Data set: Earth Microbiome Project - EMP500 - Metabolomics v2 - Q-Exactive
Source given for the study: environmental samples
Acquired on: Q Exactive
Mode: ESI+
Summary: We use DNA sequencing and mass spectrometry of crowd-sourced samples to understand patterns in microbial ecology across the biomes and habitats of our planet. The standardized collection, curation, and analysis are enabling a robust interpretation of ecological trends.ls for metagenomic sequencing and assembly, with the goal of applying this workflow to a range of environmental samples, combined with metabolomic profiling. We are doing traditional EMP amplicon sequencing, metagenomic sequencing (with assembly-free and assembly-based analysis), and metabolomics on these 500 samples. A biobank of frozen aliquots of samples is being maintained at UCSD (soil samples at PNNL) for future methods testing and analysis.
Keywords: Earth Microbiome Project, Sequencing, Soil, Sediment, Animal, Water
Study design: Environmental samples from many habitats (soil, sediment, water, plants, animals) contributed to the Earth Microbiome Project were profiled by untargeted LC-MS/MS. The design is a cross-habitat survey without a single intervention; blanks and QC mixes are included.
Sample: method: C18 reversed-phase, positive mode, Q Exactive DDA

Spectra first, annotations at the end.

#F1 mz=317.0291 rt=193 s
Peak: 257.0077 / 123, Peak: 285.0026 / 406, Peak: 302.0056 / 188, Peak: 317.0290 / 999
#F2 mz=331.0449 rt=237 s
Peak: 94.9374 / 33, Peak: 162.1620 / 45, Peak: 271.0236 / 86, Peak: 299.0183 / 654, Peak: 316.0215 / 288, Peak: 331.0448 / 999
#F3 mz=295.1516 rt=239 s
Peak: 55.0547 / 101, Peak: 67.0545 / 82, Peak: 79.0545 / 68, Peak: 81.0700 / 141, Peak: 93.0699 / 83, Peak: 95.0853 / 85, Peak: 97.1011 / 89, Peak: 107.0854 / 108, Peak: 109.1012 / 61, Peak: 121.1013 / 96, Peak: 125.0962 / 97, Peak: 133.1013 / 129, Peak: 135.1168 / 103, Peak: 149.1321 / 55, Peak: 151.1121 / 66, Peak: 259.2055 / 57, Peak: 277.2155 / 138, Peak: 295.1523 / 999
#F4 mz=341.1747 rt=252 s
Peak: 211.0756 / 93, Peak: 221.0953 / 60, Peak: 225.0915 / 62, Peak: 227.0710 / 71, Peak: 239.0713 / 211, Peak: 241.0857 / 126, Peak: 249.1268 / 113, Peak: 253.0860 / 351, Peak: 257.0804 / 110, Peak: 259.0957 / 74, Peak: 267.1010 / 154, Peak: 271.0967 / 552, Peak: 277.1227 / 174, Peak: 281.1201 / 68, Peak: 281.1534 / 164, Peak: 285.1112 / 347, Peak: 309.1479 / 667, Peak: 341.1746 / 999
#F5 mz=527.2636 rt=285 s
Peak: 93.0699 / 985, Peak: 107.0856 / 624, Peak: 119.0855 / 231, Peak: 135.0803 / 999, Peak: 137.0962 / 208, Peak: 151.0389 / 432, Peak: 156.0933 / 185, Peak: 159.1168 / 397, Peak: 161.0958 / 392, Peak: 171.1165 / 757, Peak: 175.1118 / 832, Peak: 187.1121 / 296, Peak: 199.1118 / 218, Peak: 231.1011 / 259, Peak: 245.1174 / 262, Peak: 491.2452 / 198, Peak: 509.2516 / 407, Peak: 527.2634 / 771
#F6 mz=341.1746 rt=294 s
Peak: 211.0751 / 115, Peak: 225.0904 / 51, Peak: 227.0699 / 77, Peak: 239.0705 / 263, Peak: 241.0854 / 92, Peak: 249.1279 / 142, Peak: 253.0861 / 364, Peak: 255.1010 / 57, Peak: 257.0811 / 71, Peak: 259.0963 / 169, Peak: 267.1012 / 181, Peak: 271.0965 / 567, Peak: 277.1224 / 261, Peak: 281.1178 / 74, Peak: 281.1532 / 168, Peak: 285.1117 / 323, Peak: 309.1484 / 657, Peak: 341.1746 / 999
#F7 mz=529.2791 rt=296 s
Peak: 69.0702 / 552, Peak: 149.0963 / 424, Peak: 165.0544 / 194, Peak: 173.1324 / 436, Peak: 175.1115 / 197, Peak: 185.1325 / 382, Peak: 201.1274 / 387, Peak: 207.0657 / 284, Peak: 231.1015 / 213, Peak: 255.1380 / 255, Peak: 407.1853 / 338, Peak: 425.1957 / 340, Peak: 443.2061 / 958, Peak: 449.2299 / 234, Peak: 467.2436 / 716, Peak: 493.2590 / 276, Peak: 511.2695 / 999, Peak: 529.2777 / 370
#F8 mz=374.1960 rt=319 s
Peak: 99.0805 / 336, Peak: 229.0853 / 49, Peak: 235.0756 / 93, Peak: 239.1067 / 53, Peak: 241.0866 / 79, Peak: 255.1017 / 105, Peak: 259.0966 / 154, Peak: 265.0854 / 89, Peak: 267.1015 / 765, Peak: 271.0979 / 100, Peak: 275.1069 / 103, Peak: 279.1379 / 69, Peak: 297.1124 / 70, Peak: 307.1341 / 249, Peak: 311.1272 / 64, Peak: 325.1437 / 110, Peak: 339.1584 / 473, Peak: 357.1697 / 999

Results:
F1 (317.0291): Formula C15H8O8 ([M+H]+), rings plus double bonds: 12. No structure assigned.
F2 (331.0449): The ion is C16H11O8+. (p = 0.99).
Annotated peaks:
- 331.0448: precursor
- 316.0215: C15H8O8+•
F3 (295.1516): The ion is C14H24NaO5+. Another ion of the same compound would help confirm this.
Annotated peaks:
- 295.1523: precursor
- 151.1121: C10H15O+
- 149.1321: C11H17+
- 135.1168: C10H15+
- 133.1013: C10H13+
- 125.0962: C8H13O+
- 109.1012: C8H13+
- 107.0854: C8H11+
- 97.1011: C7H13+
- 95.0853: C7H11+
- 93.0699: C7H9+
- 81.0700: C6H9+
- 79.0545: C6H7+
- 67.0545: C5H7+
- 55.0547: C4H7+
F4 (341.1747): The ion is C21H25O4+. (p = 1.00).
Annotated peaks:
- 341.1746: precursor
- 309.1479: C20H21O3+ loss of CH4O
- 285.1112: C17H17O4+ loss of C4H8
- 281.1534: C19H21O2+ loss of C2H4O2
- 277.1227: C19H17O2+ loss of C2H8O2
- 271.0967: C16H15O4+ loss of C5H10
- 267.1010: C17H15O3+ loss of C4H10O
- 259.0957: C15H15O4+ loss of C6H10
- 257.0804: C15H13O4+ loss of C6H12
- 253.0860: C16H13O3+ loss of C5H12O
- 249.1268: C18H17O+ loss of C3H8O3
- 241.0857: C15H13O3+
- 227.0710: C14H11O3+
- 225.0915: C15H13O2+
- 221.0953: C16H13O+
- 211.0756: C14H11O2+
F5 (527.2636): The ion is C30H39O8+. (p = 0.99).
Annotated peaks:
- 527.2634: precursor
- 245.1174: C15H17O3+
- 231.1011: C14H15O3+
- 199.1118: C14H15O+
- 187.1121: C13H15O+
- 175.1118: C12H15O+
- 171.1165: C13H15+
- 161.0958: C11H13O+
- 159.1168: C12H15+
- 156.0933: C12H12+•
- 151.0389: C8H7O3+
- 137.0962: C9H13O+
- 135.0803: C9H11O+
- 119.0855: C9H11+
- 107.0856: C8H11+
- 93.0699: C7H9+
F6 (341.1746): The ion is C21H25O4+. (p = 1.00).
Annotated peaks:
- 341.1746: precursor
- 309.1484: C20H21O3+ loss of CH4O
- 285.1117: C17H17O4+ loss of C4H8
- 281.1532: C19H21O2+ loss of C2H4O2
- 281.1178: C18H17O3+ loss of C3H8O
- 277.1224: C19H17O2+ loss of C2H8O2
- 271.0965: C16H15O4+ loss of C5H10
- 267.1012: C17H15O3+ loss of C4H10O
- 259.0963: C15H15O4+ loss of C6H10
- 257.0811: C15H13O4+ loss of C6H12
- 255.1010: C16H15O3+ loss of C5H10O
- 253.0861: C16H13O3+ loss of C5H12O
- 249.1279: C18H17O+ loss of C3H8O3
- 241.0854: C15H13O3+
- 239.0705: C15H11O3+
- 227.0699: C14H11O3+
- 225.0904: C15H13O2+
- 211.0751: C14H11O2+
F7 (529.2791): The ion is C30H41O8+.
Annotated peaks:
- 529.2777: precursor
- 511.2695: C30H39O7+ loss of H2O
- 493.2590: C30H37O6+ loss of 2 H2O
- 467.2436: C28H35O6+ loss of C2H6O2
- 443.2061: C25H31O7+ loss of C5H10O
- 425.1957: C25H29O6+
- 255.1380: C17H19O2+
- 231.1015: C14H15O3+
- 207.0657: C11H11O4+
- 201.1274: C14H17O+
- 185.1325: C14H17+
- 175.1115: C12H15O+
- 173.1324: C13H17+
- 165.0544: C9H9O3+
- 149.0963: C10H13O+
- 69.0702: C5H9+
F8 (374.1960): Likely formula C21H24O5 ([M+NH4]+, ion C21H28NO5+).
Annotated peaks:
- 357.1697: C21H25O5+ loss of NH3
- 339.1584: C21H23O4+ loss of H2O + NH3
- 325.1437: C20H21O4+ loss of CH7NO
- 311.1272: C19H19O4+ loss of C2H9NO
- 297.1124: C18H17O4+ loss of C3H11NO
- 279.1379: C19H19O2+ loss of C2H9NO3
- 275.1069: C19H15O2+ loss of C2H13NO3
- 259.0966: C15H15O4+
- 255.1017: C16H15O3+
- 241.0866: C15H13O3+
- 239.1067: C16H15O2+
- 229.0853: C14H13O3+
- 99.0805: C6H11O+
Candidates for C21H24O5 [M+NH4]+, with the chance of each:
- Myricanone, COc1c2cc(c(O)c1OC)CCCCC(=O)CCc1ccc(O)c-2c1: 50%
- COc1c2cc(c(OC)c1O)-c1cc(ccc1O)CCC(=O)CCCC2 (in silico): 4%
- COc1c(O)cc2c(c1OC)-c1cc(ccc1O)CCC(=O)CCCC2: 3%
- none of these: 43%
